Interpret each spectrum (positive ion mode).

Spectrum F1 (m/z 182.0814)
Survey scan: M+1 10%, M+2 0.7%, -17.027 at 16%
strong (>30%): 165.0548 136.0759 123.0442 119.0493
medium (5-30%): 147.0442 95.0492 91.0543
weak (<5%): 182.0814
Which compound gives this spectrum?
Ion formula C9H12NO3+; adduct and structure open. Class: Carboxylic acids and derivatives. (p = 1.00). Elutes at 1.2 min. CE 40.
Assigned peaks: 182.0814 precursor; 165.0548 C9H9O3+ (loss of NH3); 147.0442 C9H7O2+ (loss of H2O + NH3); 136.0759 C8H10NO+ (loss of CH2O2); 123.0442 C7H7O2+ (loss of C2H5NO); 119.0493 C8H7O+ (loss of CH5NO2); 95.0492 C6H7O+ (loss of C3H5NO2); 91.0543 C7H7+ (loss of C2H5NO3)

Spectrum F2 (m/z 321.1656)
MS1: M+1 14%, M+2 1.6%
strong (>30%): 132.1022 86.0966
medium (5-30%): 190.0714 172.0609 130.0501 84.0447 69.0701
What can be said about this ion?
Formula C13H24N2O7 ([M+H]+), rings plus double bonds: 3. No structure assigned. Elutes at 1.3 min. CE 40.
Assigned peaks: 190.0714 C7H12NO5+ (loss of C6H13NO2); 172.0609 C7H10NO4+ (loss of C6H15NO3); 132.1022 C6H14NO2+ (loss of C7H11NO5); 130.0501 C5H8NO3+ (loss of C8H17NO4); 86.0966 C5H12N+; 84.0447 C4H6NO+; 69.0701 C5H9+

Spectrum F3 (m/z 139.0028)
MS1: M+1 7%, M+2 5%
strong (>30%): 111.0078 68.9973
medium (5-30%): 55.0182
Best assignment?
Ion formula C6H3O4+; adduct and structure open. May be an in-source fragment. (p = 1.00). Elutes at 1.3 min. CE 40.
Assigned peaks: 111.0078 C5H3O3+ (loss of CO); 68.9973 C3HO2+ (loss of C3H2O2); 55.0182 C3H3O+ (loss of C3O3)

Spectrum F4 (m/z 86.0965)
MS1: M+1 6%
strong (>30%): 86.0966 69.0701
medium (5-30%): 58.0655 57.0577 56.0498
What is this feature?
Ion formula C5H12N+; adduct and structure open. May be an in-source fragment. (p = 1.00). Elutes at 1.3 min. CE 40.
Assigned peaks: 86.0966 precursor; 69.0701 C5H9+ (loss of NH3); 58.0655 C3H8N+ (loss of C2H4); 56.0498 C3H6N+ (loss of C2H6)

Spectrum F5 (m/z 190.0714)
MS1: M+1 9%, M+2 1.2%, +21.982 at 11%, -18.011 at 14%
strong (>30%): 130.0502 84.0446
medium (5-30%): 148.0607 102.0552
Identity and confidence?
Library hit: N-acetyl-dl-glutamic acid; C7H11NO5; [M+H]+; CC(=O)NC(CCC(=O)O)C(=O)O. Belongs to Organic acids and derivatives / Carboxylic acids and derivatives. Elutes at 1.2 min. CE 40.
Assigned peaks: 148.0607 C5H10NO4+ (loss of C2H2O); 130.0502 C5H8NO3+ (piece *CC(NC(C)=O)C(=O)O); 102.0552 C4H8NO2+ (loss of C3H4O3); 84.0446 C4H6NO+ (loss of C3H6O4)

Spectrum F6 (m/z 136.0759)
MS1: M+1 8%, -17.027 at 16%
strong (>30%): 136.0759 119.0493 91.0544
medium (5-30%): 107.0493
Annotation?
Ion formula C8H10NO+; adduct and structure open. May be an in-source fragment. (p = 1.00). Elutes at 1.2 min. CE 40.
Assigned peaks: 136.0759 precursor; 119.0493 C8H7O+ (loss of NH3); 107.0493 C7H7O+ (loss of CH3N); 91.0544 C7H7+ (loss of CH3NO)

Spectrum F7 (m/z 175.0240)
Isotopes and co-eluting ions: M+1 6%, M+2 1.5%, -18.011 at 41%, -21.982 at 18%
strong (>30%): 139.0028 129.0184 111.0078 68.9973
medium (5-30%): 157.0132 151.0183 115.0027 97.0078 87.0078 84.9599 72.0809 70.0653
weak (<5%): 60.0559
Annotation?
Level 4: C6H7O6+. Elutes at 1.3 min. CE 40.
Assigned peaks: 157.0132 C6H5O5+ (loss of H2O); 129.0184 C5H5O4+ (loss of CH2O2); 115.0027 C4H3O4+ (loss of C2H4O2); 111.0078 C5H3O3+ (loss of CH2O2 + H2O); 87.0078 C3H3O3+ (loss of C3H4O3); 68.9973 C3HO2+ (loss of C3H6O4)

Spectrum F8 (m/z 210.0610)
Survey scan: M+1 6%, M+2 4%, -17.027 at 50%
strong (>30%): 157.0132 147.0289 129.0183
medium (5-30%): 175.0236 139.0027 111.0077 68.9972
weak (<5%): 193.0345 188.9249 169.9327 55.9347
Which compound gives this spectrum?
Neutral formula C6H8O7 ([M+NH4]+); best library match Citric acid, SMILES O=C(O)CC(O)(CC(=O)O)C(=O)O. Class: Carboxylic acids and derivatives. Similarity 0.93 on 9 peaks. Elutes at 1.3 min. CE 40.
Assigned peaks: 193.0345 C6H9O7+ (loss of NH3); 175.0236 C6H7O6+ (loss of H2O + NH3); 157.0132 C6H5O5+ (loss of 2 H2O + NH3); 147.0289 C5H7O5+ (loss of CH5NO2); 129.0183 C5H5O4+ (loss of CH7NO3); 111.0077 C5H3O3+ (loss of CH9NO4); 68.9972 C3HO2+ (loss of C3H11NO5)

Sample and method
Sample origin: Mus musculus
Acquired on: Thermo Q Exactive HF hybrid Orbitrap
Sample metadata: material: brown adipose tissue; time: 2 days; treatment: cold exposure 4 C; method: positive mode, BEH C18; genotype: wild type
Project: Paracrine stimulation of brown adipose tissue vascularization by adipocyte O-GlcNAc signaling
